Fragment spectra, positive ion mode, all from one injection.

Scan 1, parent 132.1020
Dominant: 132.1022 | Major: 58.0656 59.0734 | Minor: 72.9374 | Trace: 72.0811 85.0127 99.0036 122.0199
Composition C6H14NO2+; not identified further. Estimated probability 1.00. Elutes at 1.5 min.
Structure candidates, most likely first: Alanine betaine, CC(C(=O)[O-])[N+](C)(C)C as [M+H]+ (0.38); Beta-alanine betaine, C[N+](C)(C)CCC(=O)[O-] as [M+H]+ (0.05); (3-hydroxy-2-oxopropyl)-trimethylazanium, C[N+](C)(C)CC(=O)CO as [M]+ (0.05); (1-hydroxy-2-oxopropyl)-trimethylazanium, CC(=O)C(O)[N+](C)(C)C as [M]+ (0.04); something else (0.48)

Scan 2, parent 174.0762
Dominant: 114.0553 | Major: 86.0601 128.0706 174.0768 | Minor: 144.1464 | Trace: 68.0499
Composition C7H12NO4+; not identified further. Estimated probability 1.00. Elutes at 1.5 min.

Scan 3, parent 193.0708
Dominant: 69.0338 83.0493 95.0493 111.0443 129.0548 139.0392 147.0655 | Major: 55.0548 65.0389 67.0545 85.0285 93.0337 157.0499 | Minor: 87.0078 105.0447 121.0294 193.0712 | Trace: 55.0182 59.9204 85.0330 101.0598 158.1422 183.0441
[M+H]+, C7H12O6, OC1CC(O)(C(=O)O)CC(O)C1O, Quinic acid [level 2] No standard was run, so an isomer is possible. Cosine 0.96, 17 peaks. Elutes at 1.5 min.

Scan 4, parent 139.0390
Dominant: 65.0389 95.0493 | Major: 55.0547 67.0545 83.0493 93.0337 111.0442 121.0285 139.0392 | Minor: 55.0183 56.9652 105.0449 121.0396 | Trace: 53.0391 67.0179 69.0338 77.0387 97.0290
Composition C7H7O3+; not identified further. Possibly formed in the source. Estimated probability 1.00. Elutes at 1.5 min.

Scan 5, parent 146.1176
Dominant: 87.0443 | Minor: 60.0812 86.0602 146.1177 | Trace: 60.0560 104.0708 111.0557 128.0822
Composition C7H16NO2+; not identified further. Estimated probability 1.00. Elutes at 1.5 min.

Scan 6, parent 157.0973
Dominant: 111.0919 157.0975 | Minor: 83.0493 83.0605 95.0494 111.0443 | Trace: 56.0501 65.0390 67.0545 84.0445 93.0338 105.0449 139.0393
C7H13N2O2+; most likely C7H12N2O2 as [M+H]+. No structure assigned. Estimated probability 0.96. Elutes at 1.5 min.

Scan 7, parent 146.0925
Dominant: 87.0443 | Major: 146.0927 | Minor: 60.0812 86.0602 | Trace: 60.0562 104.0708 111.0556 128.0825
4-guanidinobutanoic acid, C5H11N3O2, [M+H]+, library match (level 2). SMILES NC(N)=NCCCC(=O)O. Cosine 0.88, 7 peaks. Elutes at 1.5 min.

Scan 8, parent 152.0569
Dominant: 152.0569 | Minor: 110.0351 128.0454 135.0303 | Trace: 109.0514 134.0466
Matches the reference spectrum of guanine. Formula C5H5N5O, ion [M+H]+, structure Nc1nc(=O)c2[nH]cnc2[nH]1. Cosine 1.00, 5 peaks. Elutes at 1.5 min.

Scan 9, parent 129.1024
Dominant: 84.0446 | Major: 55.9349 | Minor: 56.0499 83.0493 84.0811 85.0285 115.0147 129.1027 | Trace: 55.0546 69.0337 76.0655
Composition C6H13N2O+; not identified further. Possibly formed in the source. Estimated probability 1.00. Elutes at 1.5 min.

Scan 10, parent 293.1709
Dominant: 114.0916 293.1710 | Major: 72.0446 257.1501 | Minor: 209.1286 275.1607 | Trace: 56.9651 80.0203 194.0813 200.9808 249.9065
C12H25N2O6+; most likely C12H24N2O6 as [M+H]+. No structure assigned. Estimated probability 0.99. Elutes at 1.5 min.

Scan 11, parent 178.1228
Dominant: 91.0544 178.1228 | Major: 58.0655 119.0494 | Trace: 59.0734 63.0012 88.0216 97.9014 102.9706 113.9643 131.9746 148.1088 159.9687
Composition C11H16NO+; not identified further. Estimated probability 1.00. Elutes at 1.7 min.
Structure candidates for C11H16NO [M]+, most likely first: (3-formylphenyl)methyl-trimethylazanium, C[N+](C)(C)Cc1cccc(C=O)c1 (0.34); (2-formylphenyl)methyl-trimethylazanium, C[N+](C)(C)Cc1ccccc1C=O (0.27); trimethyl(phenacyl)azanium, C[N+](C)(C)CC(=O)c1ccccc1 (0.16); (4-formylphenyl)methyl-trimethylazanium, C[N+](C)(C)Cc1ccc(C=O)cc1 (0.04); something else (0.19)

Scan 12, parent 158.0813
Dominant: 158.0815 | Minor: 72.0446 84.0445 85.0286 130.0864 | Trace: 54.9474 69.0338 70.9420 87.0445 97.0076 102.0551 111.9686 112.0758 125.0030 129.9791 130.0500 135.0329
Composition C7H12NO3+; not identified further. Estimated probability 0.99. Elutes at 2.2 min.

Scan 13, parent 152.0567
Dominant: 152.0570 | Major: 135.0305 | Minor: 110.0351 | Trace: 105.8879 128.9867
Composition C5H6N5O+; not identified further. Estimated probability 1.00. Elutes at 2.2 min.

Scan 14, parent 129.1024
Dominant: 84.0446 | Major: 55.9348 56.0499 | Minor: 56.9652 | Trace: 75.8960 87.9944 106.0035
Composition C6H13N2O+; not identified further. Possibly formed in the source. Estimated probability 1.00. Elutes at 2.2 min.

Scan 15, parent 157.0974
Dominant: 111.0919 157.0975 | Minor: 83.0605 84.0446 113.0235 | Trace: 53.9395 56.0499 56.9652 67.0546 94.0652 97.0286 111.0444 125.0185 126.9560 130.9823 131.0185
C7H13N2O2+; most likely C7H12N2O2 as [M+H]+. No structure assigned. Estimated probability 0.73. Elutes at 2.2 min.
Structure candidates for C7H12N2O2 [M+H]+, most likely first: 2-ethyl-1,4,5,6-tetrahydropyrimidine-6-carboxylic acid, CCC1=NCCC(C(=O)O)N1 (0.10); something else (0.90)

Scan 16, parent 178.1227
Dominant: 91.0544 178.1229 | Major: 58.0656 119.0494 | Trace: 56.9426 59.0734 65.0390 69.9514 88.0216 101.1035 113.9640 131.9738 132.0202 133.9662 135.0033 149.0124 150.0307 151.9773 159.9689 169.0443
Composition C11H16NO+; not identified further. Estimated probability 1.00. Elutes at 2.2 min.
Structure candidates for C11H16NO [M]+, most likely first: (3-formylphenyl)methyl-trimethylazanium, C[N+](C)(C)Cc1cccc(C=O)c1 (0.34); (2-formylphenyl)methyl-trimethylazanium, C[N+](C)(C)Cc1ccccc1C=O (0.27); trimethyl(phenacyl)azanium, C[N+](C)(C)CC(=O)c1ccccc1 (0.16); (4-formylphenyl)methyl-trimethylazanium, C[N+](C)(C)Cc1ccc(C=O)cc1 (0.04); something else (0.19)

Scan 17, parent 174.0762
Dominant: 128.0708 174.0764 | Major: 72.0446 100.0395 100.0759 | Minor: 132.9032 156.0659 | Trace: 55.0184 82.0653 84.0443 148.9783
Composition C7H12NO4+; not identified further. Estimated probability 0.99. Elutes at 2.7 min.

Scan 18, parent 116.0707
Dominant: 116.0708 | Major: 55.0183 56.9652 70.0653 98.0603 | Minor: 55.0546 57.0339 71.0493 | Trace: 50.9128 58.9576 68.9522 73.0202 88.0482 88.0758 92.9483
Composition C5H10NO2+; not identified further. Estimated probability 1.00. Elutes at 2.8 min.

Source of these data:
Organism: Camellia sinensis
Acquired on: Thermo Q-Exactive Focus
Preparation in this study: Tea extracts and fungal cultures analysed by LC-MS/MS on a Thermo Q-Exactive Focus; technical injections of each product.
Run details: time: 1 years storage; treatment: Dark brick tea; factory: Hunan Baishaxi Tea Factory Co. Ltd; material: dark tea leaves
Title: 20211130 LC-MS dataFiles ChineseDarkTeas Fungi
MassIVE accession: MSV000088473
